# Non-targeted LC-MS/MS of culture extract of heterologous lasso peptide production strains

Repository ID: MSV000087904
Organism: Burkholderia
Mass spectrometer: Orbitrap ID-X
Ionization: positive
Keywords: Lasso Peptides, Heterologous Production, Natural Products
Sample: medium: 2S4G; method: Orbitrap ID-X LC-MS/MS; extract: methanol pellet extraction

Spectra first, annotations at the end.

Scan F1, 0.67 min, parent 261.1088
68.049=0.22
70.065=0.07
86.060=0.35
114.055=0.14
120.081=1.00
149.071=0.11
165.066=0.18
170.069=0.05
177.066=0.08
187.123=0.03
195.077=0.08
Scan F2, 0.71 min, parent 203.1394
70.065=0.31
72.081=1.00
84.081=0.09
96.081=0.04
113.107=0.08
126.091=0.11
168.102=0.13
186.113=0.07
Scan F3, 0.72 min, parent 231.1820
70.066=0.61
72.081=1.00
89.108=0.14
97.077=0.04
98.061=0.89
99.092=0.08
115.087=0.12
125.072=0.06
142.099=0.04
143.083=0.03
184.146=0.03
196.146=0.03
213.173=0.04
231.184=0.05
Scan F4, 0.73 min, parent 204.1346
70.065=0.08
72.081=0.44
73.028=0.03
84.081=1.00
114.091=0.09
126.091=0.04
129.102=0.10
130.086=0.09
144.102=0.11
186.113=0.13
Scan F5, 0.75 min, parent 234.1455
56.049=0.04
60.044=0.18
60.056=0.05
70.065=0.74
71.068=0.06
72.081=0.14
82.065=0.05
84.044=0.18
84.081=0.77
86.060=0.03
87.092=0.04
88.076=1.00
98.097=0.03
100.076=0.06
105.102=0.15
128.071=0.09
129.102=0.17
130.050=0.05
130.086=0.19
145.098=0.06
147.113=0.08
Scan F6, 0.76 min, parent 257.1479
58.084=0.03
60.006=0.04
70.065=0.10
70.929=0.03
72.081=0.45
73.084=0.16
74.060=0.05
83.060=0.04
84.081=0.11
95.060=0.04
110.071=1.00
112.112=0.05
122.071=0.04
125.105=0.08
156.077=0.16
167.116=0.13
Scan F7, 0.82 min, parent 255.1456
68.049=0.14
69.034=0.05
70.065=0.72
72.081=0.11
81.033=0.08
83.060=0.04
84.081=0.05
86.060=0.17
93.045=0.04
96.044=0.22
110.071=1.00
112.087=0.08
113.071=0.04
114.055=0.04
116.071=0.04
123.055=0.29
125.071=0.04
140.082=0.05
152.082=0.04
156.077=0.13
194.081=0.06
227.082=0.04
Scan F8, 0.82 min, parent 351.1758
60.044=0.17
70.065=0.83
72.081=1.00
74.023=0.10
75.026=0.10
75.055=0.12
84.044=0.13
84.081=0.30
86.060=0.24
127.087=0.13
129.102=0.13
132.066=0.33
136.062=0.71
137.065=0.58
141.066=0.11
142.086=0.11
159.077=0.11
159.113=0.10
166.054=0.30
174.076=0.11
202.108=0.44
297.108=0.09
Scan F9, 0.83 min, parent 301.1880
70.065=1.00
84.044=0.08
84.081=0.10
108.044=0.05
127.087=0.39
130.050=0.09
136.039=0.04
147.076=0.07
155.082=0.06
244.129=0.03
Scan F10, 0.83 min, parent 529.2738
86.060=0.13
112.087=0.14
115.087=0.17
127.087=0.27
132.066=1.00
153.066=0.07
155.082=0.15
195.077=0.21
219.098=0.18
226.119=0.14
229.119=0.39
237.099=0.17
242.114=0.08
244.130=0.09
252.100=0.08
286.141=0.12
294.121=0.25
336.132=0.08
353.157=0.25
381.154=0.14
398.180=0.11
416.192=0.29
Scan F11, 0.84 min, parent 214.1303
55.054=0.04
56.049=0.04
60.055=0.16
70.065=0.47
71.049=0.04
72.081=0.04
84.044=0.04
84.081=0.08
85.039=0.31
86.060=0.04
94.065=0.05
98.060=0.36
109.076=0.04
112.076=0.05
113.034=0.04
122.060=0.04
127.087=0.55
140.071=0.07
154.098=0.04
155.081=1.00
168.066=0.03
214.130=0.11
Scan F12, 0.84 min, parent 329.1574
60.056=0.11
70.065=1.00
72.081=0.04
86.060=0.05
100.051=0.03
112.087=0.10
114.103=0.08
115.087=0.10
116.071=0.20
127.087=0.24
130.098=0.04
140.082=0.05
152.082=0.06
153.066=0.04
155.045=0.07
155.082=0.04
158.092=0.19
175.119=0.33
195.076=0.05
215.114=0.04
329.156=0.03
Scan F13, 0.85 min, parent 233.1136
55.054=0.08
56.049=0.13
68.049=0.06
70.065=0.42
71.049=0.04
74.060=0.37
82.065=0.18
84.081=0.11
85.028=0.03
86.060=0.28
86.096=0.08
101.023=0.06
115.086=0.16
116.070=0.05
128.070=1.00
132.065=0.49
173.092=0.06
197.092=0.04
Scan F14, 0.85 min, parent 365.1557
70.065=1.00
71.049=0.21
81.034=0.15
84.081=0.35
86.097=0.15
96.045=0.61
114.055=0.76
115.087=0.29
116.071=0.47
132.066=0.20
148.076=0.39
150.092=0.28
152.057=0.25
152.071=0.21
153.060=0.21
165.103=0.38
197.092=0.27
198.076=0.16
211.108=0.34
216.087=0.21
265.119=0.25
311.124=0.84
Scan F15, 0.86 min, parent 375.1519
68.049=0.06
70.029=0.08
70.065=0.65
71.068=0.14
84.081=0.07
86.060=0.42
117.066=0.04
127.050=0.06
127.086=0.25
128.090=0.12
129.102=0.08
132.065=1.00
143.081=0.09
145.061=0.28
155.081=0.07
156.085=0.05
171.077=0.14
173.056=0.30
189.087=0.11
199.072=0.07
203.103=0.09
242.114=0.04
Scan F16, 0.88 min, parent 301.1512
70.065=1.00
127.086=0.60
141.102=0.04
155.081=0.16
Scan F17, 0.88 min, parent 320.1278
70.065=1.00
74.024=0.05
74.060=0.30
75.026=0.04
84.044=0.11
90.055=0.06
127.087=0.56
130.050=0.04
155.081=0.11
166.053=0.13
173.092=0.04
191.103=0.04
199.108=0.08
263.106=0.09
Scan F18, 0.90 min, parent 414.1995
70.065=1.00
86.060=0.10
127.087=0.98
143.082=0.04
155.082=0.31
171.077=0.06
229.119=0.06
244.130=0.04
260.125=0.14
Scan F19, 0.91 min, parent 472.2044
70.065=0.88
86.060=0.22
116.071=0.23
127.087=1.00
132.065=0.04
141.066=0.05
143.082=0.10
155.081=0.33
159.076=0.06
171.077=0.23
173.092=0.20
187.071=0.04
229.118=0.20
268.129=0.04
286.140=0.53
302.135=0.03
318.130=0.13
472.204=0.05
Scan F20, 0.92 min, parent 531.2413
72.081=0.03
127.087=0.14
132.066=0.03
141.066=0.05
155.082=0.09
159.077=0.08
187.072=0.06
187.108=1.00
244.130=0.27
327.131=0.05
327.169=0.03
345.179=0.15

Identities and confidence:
F1 (261.1088): Ion C10H17N2O6+; neutral C10H16N2O6, RDBE 4; structure open.
Annotated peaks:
68.049: C4H6N+
70.065: C4H8N+
86.060: C4H8NO+
114.055: C5H8NO2+
120.081: C8H10N+
149.071: C8H9N2O+
165.066: C8H9N2O2+ (loss of C2H8O4)
177.066: C9H9N2O2+ (loss of CH8O4)
195.077: C9H11N2O3+ (loss of CH6O3)
F2 (203.1394): Ion formula C9H19N2O3+; adduct and structure open.
Annotated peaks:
70.065: C4H8N+
72.081: C4H10N+
84.081: C5H10N+
113.107: C6H13N2+ (loss of C3H6O3)
126.091: C7H12NO+ (loss of C2H7NO2)
168.102: C9H14NO2+ (loss of H2O + NH3)
186.113: C9H16NO3+ (loss of NH3)
F3 (231.1820): C10H23N4O2+ fits the precursor and fragments; [M+H]+ of C10H22N4O2. Structure not assigned.
Annotated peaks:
70.066: C4H8N+
72.081: C4H10N+
89.108: C4H13N2+
98.061: C5H8NO+
99.092: C5H11N2+
115.087: C5H11N2O+
125.072: C6H9N2O+
231.184: C10H23N4O2+ (precursor)
F4 (204.1346): C8H18N3O3+; most likely C8H17N3O3 as [M+H]+. No structure assigned. Likely class: Carboxylic acids and derivatives. (p = 0.81).
Annotated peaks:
70.065: C4H8N+
72.081: C4H10N+
84.081: C5H10N+
114.091: C6H12NO+ (loss of C2H6N2O2)
126.091: C7H12NO+ (loss of CH6N2O2)
129.102: C6H13N2O+ (loss of C2H5NO2)
130.086: C6H12NO2+ (loss of C2H6N2O)
144.102: C7H14NO2+ (loss of CH4N2O)
Possible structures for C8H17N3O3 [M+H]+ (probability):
GK dipeptide, NCCCCC(NC(=O)CN)C(=O)O (0.13)
N(6)-glycyl-lysine, NCC(=O)NCCCCC(N)C(=O)O (0.03)
something else (0.84)
F5 (234.1455): C9H20N3O4+; most likely C9H19N3O4 as [M+H]+. No structure assigned.
Annotated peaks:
60.044: C2H6NO+
70.065: C4H8N+
72.081: C4H10N+
82.065: C5H8N+
84.044: C4H6NO+
84.081: C5H10N+
88.076: C4H10NO+
100.076: C5H10NO+
105.102: C4H13N2O+
128.071: C6H10NO2+
129.102: C6H13N2O+
130.050: C5H8NO3+
130.086: C6H12NO2+
145.098: C6H13N2O2+ (loss of C3H7NO2)
147.113: C6H15N2O2+ (loss of C3H5NO2)
F6 (257.1479): C10H22N2NaO4+; most likely C10H22N2O4 as [M+Na]+. No structure assigned. This ion alone may not settle the call. (p = 0.90).
Annotated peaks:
70.065: C4H8N+
72.081: C4H10N+
74.060: C3H8NO+
83.060: C4H7N2+
84.081: C5H10N+
95.060: C5H7N2+
112.112: C7H14N+
125.105: C5H14N2Na+
167.116: C7H16N2NaO+ (loss of C3H6O3)
F7 (255.1456): Ion formula C11H19N4O3+; adduct and structure open. (p = 0.99).
Annotated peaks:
68.049: C4H6N+
69.034: C4H5O+
70.065: C4H8N+
72.081: C4H10N+
81.033: C5H5O+
83.060: C4H7N2+
84.081: C5H10N+
86.060: C4H8NO+
96.044: C5H6NO+
110.071: C5H8N3+
112.087: C5H10N3+
116.071: C5H10NO2+
123.055: C6H7N2O+
140.082: C6H10N3O+
156.077: C6H10N3O2+ (loss of C5H9NO)
194.081: C10H12NO3+ (loss of CH7N3)
F8 (351.1758): C13H24N6NaO4+; most likely C13H24N6O4 as [M+Na]+. No structure assigned. This ion alone may not settle the call. (p = 0.93).
Annotated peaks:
60.044: C2H6NO+
70.065: C4H8N+
72.081: C4H10N+
74.023: C2H4NO2+
75.055: C2H7N2O+
84.044: C4H6NO+
84.081: C5H10N+
86.060: C4H8NO+
127.087: C6H11N2O+
129.102: C6H13N2O+
132.066: C5H10NO3+
136.062: C5H6N5+
141.066: C6H9N2O2+
142.086: C7H12NO2+
159.077: C6H11N2O3+
159.113: C7H15N2O2+
166.054: C11H6N2+•
174.076: C7H12NO4+
202.108: C9H16NO4+
F9 (301.1880): C13H25N4O4+; most likely C13H24N4O4 as [M+H]+. No structure assigned.
Annotated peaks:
70.065: C4H8N+
84.044: C4H6NO+
84.081: C5H10N+
108.044: C6H6NO+
127.087: C6H11N2O+
130.050: C5H8NO3+
147.076: C5H11N2O3+
155.082: C7H11N2O2+
Possible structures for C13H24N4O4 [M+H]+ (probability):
glycylprolyllysine, NCCCCC(NC(=O)C1CCCN1C(=O)CN)C(=O)O (0.10)
something else (0.90)
F10 (529.2738): Formula only (level 4): C21H36N8O8, [M+H]+.
Annotated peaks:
86.060: C4H8NO+
112.087: C5H10N3+
115.087: C5H11N2O+
127.087: C6H11N2O+
132.066: C5H10NO3+
153.066: C7H9N2O2+
155.082: C7H11N2O2+
195.077: C9H11N2O3+
219.098: C8H15N2O5+
226.119: C10H16N3O3+
237.099: C10H13N4O3+
252.100: C12H10N7+
286.141: C13H16N7O+
294.121: C14H18N2O5+•
353.157: C14H21N6O5+
416.192: C20H26N5O5+
F11 (214.1303): Ion formula C8H16N5O2+; adduct and structure open. (p = 1.00).
Annotated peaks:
55.054: C4H7+
70.065: C4H8N+
72.081: C4H10N+
84.044: C4H6NO+
84.081: C5H10N+
85.039: C3H5N2O+
94.065: C6H8N+
98.060: C5H8NO+
112.076: C6H10NO+
127.087: C6H11N2O+ (loss of C2H5N3O)
155.081: C7H11N2O2+ (loss of CH5N3)
214.130: C8H16N5O2+ (precursor)
F12 (329.1574): C12H21N6O5+; most likely C12H20N6O5 as [M+H]+. No structure assigned.
Annotated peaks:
70.065: C4H8N+
86.060: C4H8NO+
112.087: C5H10N3+
114.103: C5H12N3+
115.087: C5H11N2O+
116.071: C5H10NO2+
127.087: C6H11N2O+
130.098: C5H12N3O+
140.082: C6H10N3O+
152.082: C7H10N3O+
155.045: C6H7N2O3+
155.082: C7H11N2O2+
158.092: C6H12N3O2+
175.119: C6H15N4O2+
195.076: C9H11N2O3+
215.114: C8H15N4O3+
329.156: C12H21N6O5+ (precursor)
F13 (233.1136): C9H17N2O5+; most likely C9H16N2O5 as [M+H]+. No structure assigned. Likely class: Carboxylic acids and derivatives.
Annotated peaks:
55.054: C4H7+
56.049: C3H6N+
68.049: C4H6N+
70.065: C4H8N+
71.049: C4H7O+
74.060: C3H8NO+
82.065: C5H8N+
84.081: C5H10N+
86.060: C4H8NO+
86.096: C5H12N+
101.023: C4H5O3+
115.086: C5H11N2O+
116.070: C5H10NO2+
128.070: C6H10NO2+
132.065: C5H10NO3+
173.092: C7H13N2O3+ (loss of C2H4O2)
Possible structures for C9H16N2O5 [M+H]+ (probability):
N2-Succinyl-ornithine, NCCCC(NC(=O)CCC(=O)O)C(=O)O (0.46)
something else (0.54)
F14 (365.1557): C14H25N2O9+; most likely C14H24N2O9 as [M+H]+. No structure assigned. (p = 0.93).
Annotated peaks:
70.065: C4H8N+
71.049: C4H7O+
81.034: C5H5O+
84.081: C5H10N+
86.097: C5H12N+
96.045: C5H6NO+
114.055: C5H8NO2+
115.087: C5H11N2O+
116.071: C5H10NO2+
132.066: C5H10NO3+
148.076: C9H10NO+
150.092: C9H12NO+
152.071: C8H10NO2+
165.103: C9H13N2O+
197.092: C9H13N2O3+
198.076: C9H12NO4+
211.108: C10H15N2O3+
216.087: C9H14NO5+
265.119: C13H17N2O4+
311.124: C14H19N2O6+ (loss of 3 H2O)
F15 (375.1519): C14H23N4O8+; most likely C14H22N4O8 as [M+H]+. No structure assigned.
Annotated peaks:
68.049: C4H6N+
70.029: C3H4NO+
70.065: C4H8N+
84.081: C5H10N+
86.060: C4H8NO+
117.066: C4H9N2O2+
127.050: C5H7N2O2+
127.086: C6H11N2O+
129.102: C6H13N2O+
132.065: C5H10NO3+
143.081: C6H11N2O2+
145.061: C5H9N2O3+
155.081: C7H11N2O2+
171.077: C7H11N2O3+
173.056: C6H9N2O4+
189.087: C7H13N2O4+
199.072: C8H11N2O4+
203.103: C8H15N2O4+
242.114: C10H16N3O4+
F16 (301.1512): C12H21N4O5+; most likely C12H20N4O5 as [M+H]+. No structure assigned. Likely class: Polypeptides. (p = 1.00).
Annotated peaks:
70.065: C4H8N+
127.086: C6H11N2O+
155.081: C7H11N2O2+
Possible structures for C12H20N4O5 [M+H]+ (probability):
CC(NC(=O)C1CCCN1C(=O)CN)C(=O)NCC(=O)O (in silico) (0.14)
something else (0.86)
F17 (320.1278): C12H22N3O5S+; most likely C12H21N3O5S as [M+H]+. No structure assigned. Likely class: Polypeptides.
Annotated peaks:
70.065: C4H8N+
74.024: C2H4NO2+
74.060: C3H8NO+
84.044: C4H6NO+
90.055: C3H8NO2+
127.087: C6H11N2O+
130.050: C5H8NO3+
155.081: C7H11N2O2+
166.053: C5H12NO3S+
199.108: C9H15N2O3+
263.106: C10H19N2O4S+ (loss of C2H3NO)
Possible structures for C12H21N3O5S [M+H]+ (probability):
CS(=O)CCC(NC(=O)C1CCCN1C(=O)CN)C(=O)O (in silico) (0.22)
something else (0.78)
F18 (414.1995): C17H28N5O7+; most likely C17H27N5O7 as [M+H]+. No structure assigned. (p = 0.96).
Annotated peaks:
70.065: C4H8N+
86.060: C4H8NO+
127.087: C6H11N2O+
155.082: C7H11N2O2+
171.077: C7H11N2O3+
229.119: C10H17N2O4+
260.125: C10H18N3O5+
Possible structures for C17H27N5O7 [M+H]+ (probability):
CC(NC(=O)CNC(=O)C1CC(O)CN1C(=O)C1CCCN1C(=O)CN)C(=O)O (in silico) (0.14)
something else (0.86)
F19 (472.2044): C19H30N5O9+; most likely C19H29N5O9 as [M+H]+. No structure assigned. Likely class: Polypeptides.
Annotated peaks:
70.065: C4H8N+
86.060: C4H8NO+
116.071: C5H10NO2+
127.087: C6H11N2O+
141.066: C6H9N2O2+
143.082: C6H11N2O2+
155.081: C7H11N2O2+
159.076: C6H11N2O3+
171.077: C7H11N2O3+
173.092: C7H13N2O3+
229.118: C10H17N2O4+
268.129: C12H18N3O4+
286.140: C12H20N3O5+
318.130: C12H20N3O7+
472.204: C19H30N5O9+ (precursor)
Possible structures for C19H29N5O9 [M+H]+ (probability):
NCC(=O)N1CCCC1C(=O)N1CC(O)CC1C(=O)NCC(=O)NC(CCC(=O)O)C(=O)O (in silico) (0.17)
something else (0.83)
F20 (531.2413): C21H35N6O10+; most likely C21H34N6O10 as [M+H]+. No structure assigned. Likely class: Polypeptides.
Annotated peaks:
127.087: C6H11N2O+
141.066: C6H9N2O2+
155.082: C7H11N2O2+
159.077: C6H11N2O3+
187.108: C8H15N2O3+
327.131: C13H19N4O6+
